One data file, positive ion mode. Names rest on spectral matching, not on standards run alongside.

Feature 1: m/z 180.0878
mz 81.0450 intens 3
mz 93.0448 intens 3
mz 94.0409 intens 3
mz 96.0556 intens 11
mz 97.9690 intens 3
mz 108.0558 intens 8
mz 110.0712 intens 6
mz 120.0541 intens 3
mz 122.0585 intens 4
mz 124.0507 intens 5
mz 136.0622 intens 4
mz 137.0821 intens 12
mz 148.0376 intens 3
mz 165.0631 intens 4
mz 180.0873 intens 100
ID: Ion C7H10N5O+, likely [M+H]+ of C7H9N5O; structure open. Estimated probability 0.99. RT 189 s.
Possible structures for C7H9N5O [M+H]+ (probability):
- 3, 7-dimethylisoguanine (1), Cn1cnc2c1c(=N)nc(O)n2C 8%
- 6-amino-3,9-dimethylpurin-2-one, Cn1cnc2c(N)nc(=O)n(C)c21 4%
- none of these 88%
Assigned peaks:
- 81.0450 = C4H5N2+ (C3H5N3O lost)
- 93.0448 = C5H5N2+ (C2H5N3O lost)
- 96.0556 = C4H6N3+ (C3H4N2O lost)
- 108.0558 = C5H6N3+ (C2H4N2O lost)
- 110.0712 = C5H8N3+ (C2H2N2O lost)
- 124.0507 = C5H6N3O+ (C2H4N2 lost)
- 136.0622 = C5H6N5+ (C2H4O lost)
- 137.0821 = C6H9N4+ (HNCO lost)
- 180.0873 = precursor

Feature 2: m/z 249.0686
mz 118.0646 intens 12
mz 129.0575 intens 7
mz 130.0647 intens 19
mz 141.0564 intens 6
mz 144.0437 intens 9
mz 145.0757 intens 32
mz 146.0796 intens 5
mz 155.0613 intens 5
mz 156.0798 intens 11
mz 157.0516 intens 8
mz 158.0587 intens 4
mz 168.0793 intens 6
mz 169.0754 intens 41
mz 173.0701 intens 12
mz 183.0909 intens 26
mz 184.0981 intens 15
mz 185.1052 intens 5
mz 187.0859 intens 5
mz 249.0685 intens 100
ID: Ion C12H13N2O2S+, likely [M+H]+ of C12H12N2O2S; structure open. Estimated probability 0.82. RT 253 s.
Possible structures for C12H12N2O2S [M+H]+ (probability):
- O=S1(=O)CCNC=C1c1c[nH]c2ccccc12 (in silico) 7%
- O=S1(=O)C=C(c2c[nH]c3ccccc23)NCC1 (in silico) 4%
- none of these 89%
Assigned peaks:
- 118.0646 = C8H8N+ (C4H5NO2S lost)
- 130.0647 = C9H8N+ (C3H5NO2S lost)
- 144.0437 = C9H6NO+ (C3H7NOS lost)
- 145.0757 = C9H9N2+ (C3H4O2S lost)
- 155.0613 = C10H7N2+ (C2H6O2S lost)
- 156.0798 = C11H10N+ (CH3NO2S lost)
- 158.0587 = C10H8NO+ (C2H5NOS lost)
- 168.0793 = C12H10N+ (H3NO2S lost)
- 169.0754 = C11H9N2+ (CH4O2S lost)
- 173.0701 = C10H9N2O+ (C2H4OS lost)
- 183.0909 = C12H11N2+ (H2O2S lost)
- 187.0859 = C11H11N2O+ (CH2OS lost)
- 249.0685 = precursor

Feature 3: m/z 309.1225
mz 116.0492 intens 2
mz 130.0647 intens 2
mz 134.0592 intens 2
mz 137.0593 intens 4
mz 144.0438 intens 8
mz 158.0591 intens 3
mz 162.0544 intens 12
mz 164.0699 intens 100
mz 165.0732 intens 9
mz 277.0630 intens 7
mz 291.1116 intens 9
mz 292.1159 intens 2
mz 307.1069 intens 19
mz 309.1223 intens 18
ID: Ion C18H17N2O3+, likely [M+H]+ of C18H16N2O3; structure open. Estimated probability 0.95. RT 293 s.
Assigned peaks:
- 137.0593 = C8H9O2+ (C10H8N2O lost)
- 144.0438 = C9H6NO+ (C9H11NO2 lost)
- 162.0544 = C9H8NO2+ (C9H9NO lost)
- 164.0699 = C9H10NO2+ (C9H7NO lost)
- 291.1116 = C18H15N2O2+ (H2O lost)
- 309.1223 = precursor

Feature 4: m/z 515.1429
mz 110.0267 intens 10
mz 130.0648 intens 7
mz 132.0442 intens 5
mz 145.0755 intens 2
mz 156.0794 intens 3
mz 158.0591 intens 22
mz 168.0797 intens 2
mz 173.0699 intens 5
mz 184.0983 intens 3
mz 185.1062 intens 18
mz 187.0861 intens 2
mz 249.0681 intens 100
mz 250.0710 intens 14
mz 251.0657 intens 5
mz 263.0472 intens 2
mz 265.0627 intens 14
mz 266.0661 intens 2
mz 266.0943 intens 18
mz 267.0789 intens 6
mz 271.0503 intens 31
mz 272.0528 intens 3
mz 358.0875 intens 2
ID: Best formula C17H24F2N4O12 as [M+H]+; not identified further. RT 309 s.
Assigned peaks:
- 158.0591 = C10H8NO+
- 173.0699 = C10H9N2O+
- 185.1062 = C12H13N2+

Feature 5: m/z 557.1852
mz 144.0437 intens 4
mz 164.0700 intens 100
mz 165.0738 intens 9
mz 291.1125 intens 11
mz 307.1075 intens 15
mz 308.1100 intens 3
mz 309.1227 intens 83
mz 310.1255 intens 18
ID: No confident match or formula. RT 289 s.

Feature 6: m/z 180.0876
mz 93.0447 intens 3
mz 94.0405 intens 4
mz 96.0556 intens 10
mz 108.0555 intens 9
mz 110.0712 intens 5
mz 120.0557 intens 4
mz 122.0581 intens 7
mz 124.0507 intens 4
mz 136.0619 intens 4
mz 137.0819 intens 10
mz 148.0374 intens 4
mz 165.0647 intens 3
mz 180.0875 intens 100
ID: Ion C7H10N5O+, likely [M+H]+ of C7H9N5O; structure open. Estimated probability 0.99. RT 222 s.
Possible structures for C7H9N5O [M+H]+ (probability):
- 3, 7-dimethylisoguanine (1), Cn1cnc2c1c(=N)nc(O)n2C 8%
- 6-amino-3,9-dimethylpurin-2-one, Cn1cnc2c(N)nc(=O)n(C)c21 4%
- none of these 88%
Assigned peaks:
- 93.0447 = C5H5N2+ (C2H5N3O lost)
- 94.0405 = C4H4N3+ (C3H6N2O lost)
- 96.0556 = C4H6N3+ (C3H4N2O lost)
- 108.0555 = C5H6N3+ (C2H4N2O lost)
- 110.0712 = C5H8N3+ (C2H2N2O lost)
- 120.0557 = C6H6N3+ (CH4N2O lost)
- 124.0507 = C5H6N3O+ (C2H4N2 lost)
- 136.0619 = C5H6N5+ (C2H4O lost)
- 137.0819 = C6H9N4+ (HNCO lost)
- 180.0875 = precursor

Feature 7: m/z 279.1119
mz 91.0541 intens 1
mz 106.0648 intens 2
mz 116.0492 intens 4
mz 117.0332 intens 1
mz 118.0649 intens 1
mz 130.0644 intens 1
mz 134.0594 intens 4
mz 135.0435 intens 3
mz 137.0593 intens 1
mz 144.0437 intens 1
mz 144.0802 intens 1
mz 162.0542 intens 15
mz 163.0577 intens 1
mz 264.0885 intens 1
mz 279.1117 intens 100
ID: Ion C17H15N2O2+, likely [M+H]+ of C17H14N2O2; structure open. Estimated probability 0.94. RT 313 s.
Assigned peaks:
- 106.0648 = C7H8N+ (C10H7NO2 lost)
- 116.0492 = C8H6N+ (C9H9NO2 lost)
- 118.0649 = C8H8N+ (C9H7NO2 lost)
- 130.0644 = C9H8N+ (C8H7NO2 lost)
- 134.0594 = C8H8NO+ (C9H7NO lost)
- 135.0435 = C8H7O2+ (C9H8N2 lost)
- 137.0593 = C8H9O2+ (C9H6N2 lost)
- 144.0437 = C9H6NO+ (C8H9NO lost)
- 162.0542 = C9H8NO2+ (C8H7N lost)
- 279.1117 = precursor

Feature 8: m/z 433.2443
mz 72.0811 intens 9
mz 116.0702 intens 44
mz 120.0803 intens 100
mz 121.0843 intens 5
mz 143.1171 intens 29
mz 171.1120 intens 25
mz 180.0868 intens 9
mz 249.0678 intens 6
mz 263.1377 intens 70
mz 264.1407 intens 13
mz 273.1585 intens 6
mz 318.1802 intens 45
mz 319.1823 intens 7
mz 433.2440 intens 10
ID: Ion C22H33N4O5+, likely [M+H]+ of C22H32N4O5; structure open. Estimated probability 0.97. RT 310 s.
Possible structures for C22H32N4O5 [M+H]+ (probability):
- CC(C)CC(NC(=O)CN)C(=O)NC(Cc1ccccc1)C(=O)N1CCCC1C(=O)O (in silico) 9%
- CCC(C)C(NC(=O)CN)C(=O)NC(Cc1ccccc1)C(=O)N1CCCC1C(=O)O (in silico) 5%
- none of these 86%
Assigned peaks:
- 72.0811 = C4H10N+
- 116.0702 = C5H10NO2+
- 120.0803 = C8H10N+
- 143.1171 = C7H15N2O+
- 171.1120 = C8H15N2O2+
- 180.0868 = C6H14NO5+
- 263.1377 = C14H19N2O3+ (C8H14N2O2 lost)
- 273.1585 = C16H21N2O2+ (C6H12N2O3 lost)
- 318.1802 = C17H24N3O3+ (C5H9NO2 lost)
- 433.2440 = precursor

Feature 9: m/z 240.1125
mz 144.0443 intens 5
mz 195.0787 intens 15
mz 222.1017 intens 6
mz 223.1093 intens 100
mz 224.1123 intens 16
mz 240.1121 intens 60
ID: Ion C14H14N3O+, likely [M+H]+ of C14H13N3O; structure open. Estimated probability 0.86. RT 315 s.
Assigned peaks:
- 144.0443 = C9H6NO+ (C5H8N2 lost)
- 222.1017 = C14H12N3+ (H2O lost)
- 240.1121 = precursor

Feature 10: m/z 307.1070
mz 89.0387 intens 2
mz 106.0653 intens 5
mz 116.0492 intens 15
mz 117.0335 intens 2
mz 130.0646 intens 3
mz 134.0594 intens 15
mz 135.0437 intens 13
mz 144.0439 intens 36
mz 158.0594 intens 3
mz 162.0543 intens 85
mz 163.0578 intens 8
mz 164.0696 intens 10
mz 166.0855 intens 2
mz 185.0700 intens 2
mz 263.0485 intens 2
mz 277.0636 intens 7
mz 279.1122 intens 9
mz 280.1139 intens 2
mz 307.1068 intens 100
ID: The ion is C18H15N2O3+. Estimated probability 0.96. RT 303 s.
Assigned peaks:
- 106.0653 = C7H8N+
- 116.0492 = C8H6N+ (C10H9NO3 lost)
- 134.0594 = C8H8NO+ (C10H7NO2 lost)
- 135.0437 = C8H7O2+ (C10H8N2O lost)
- 144.0439 = C9H6NO+ (C9H9NO2 lost)
- 162.0543 = C9H8NO2+ (C9H7NO lost)
- 164.0696 = C9H10NO2+ (C9H5NO lost)
- 279.1122 = C17H15N2O2+ (CO lost)
- 307.1068 = precursor

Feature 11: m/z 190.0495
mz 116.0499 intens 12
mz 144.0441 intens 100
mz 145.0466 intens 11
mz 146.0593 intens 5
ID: Ion C10H8NO3+, likely [M+H]+ of C10H7NO3; structure open. Estimated probability 0.98. RT 230 s.
Possible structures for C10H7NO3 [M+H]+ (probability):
- Kynurenic acid, O=C(O)c1cc(=O)c2ccccc2[nH]1 26%
- 3-Indoleglyoxylic acid, O=C(O)C(=O)c1c[nH]c2ccccc12 3%
- none of these 71%
Assigned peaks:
- 116.0499 = C8H6N+ (C2H2O3 lost)
- 144.0441 = C9H6NO+ (CH2O2 lost)
- 146.0593 = C9H8NO+ (CO2 lost)

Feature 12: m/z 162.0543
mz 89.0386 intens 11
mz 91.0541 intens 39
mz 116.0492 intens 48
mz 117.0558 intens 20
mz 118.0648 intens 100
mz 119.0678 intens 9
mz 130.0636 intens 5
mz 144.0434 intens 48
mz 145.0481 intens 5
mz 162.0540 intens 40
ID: Level 2: Indole-3-carboxylic acid | C9H7NO2 | [M+H]+ | O=C(O)c1c[nH]c2ccccc12. RT 315 s.
Assigned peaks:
- 89.0386 = C7H5+ (C2H3NO2 lost)
- 91.0541 = C7H7+ (C2HNO2 lost)
- 116.0492 = C8H6N+ (CH2O2 lost)
- 118.0648 = C8H8N+ (CO2 lost)
- 144.0434 = C9H6NO+ (H2O lost)
- 162.0540 = precursor

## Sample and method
Organism or sample type: Tethya (sponge)
Sample metadata: method: C18 reversed phase, positive ESI, Bruker ImpactII Qq-TOF; setting: Solomon Islands; extract: dichloromethane-methanol (1:1); material: frozen sponge tissue
Study: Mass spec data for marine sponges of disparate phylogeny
